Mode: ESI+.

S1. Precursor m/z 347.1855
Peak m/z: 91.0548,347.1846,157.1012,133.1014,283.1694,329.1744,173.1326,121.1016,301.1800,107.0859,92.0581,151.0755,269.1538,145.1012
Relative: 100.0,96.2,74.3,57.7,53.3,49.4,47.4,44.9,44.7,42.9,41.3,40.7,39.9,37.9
ion: C7H7+,C20H27O5+ (precursor),C12H13+,-,C19H23O2+,-,C13H17+,-,C19H25O3+,C8H11+,-,C9H11O2+,C18H21O2+,-
ID: The ion is C20H27O5+. tR 9.3 min.

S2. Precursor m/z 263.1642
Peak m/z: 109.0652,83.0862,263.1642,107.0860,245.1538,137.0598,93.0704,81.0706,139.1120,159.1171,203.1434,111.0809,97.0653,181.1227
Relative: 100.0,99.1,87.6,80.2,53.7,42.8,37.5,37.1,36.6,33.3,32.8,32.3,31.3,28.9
ion: C7H9O+,C6H11+,C16H23O3+ (precursor),C8H11+,C16H21O2+,C8H9O2+,C7H9+,C6H9+,C9H15O+,C12H15+,C14H19O+,C7H11O+,C6H9O+,C11H17O2+
ID: The ion is C16H23O3+. tR 9.3 min.

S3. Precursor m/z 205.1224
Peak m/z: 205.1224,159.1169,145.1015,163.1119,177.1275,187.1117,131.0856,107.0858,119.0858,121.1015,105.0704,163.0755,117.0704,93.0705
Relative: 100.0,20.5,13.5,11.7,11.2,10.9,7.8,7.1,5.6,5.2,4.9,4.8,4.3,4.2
ion: C13H17O2+ (precursor),C12H15+,-,C11H15O+,C12H17O+,C13H15O+,C10H11+,C8H11+,C9H11+,-,C8H9+,C10H11O2+,C9H9+,C7H9+
ID: The ion is C13H17O2+. tR 9.2 min.

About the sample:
Source given for the study: environmental samples
Acquired on: Q Exactive
Study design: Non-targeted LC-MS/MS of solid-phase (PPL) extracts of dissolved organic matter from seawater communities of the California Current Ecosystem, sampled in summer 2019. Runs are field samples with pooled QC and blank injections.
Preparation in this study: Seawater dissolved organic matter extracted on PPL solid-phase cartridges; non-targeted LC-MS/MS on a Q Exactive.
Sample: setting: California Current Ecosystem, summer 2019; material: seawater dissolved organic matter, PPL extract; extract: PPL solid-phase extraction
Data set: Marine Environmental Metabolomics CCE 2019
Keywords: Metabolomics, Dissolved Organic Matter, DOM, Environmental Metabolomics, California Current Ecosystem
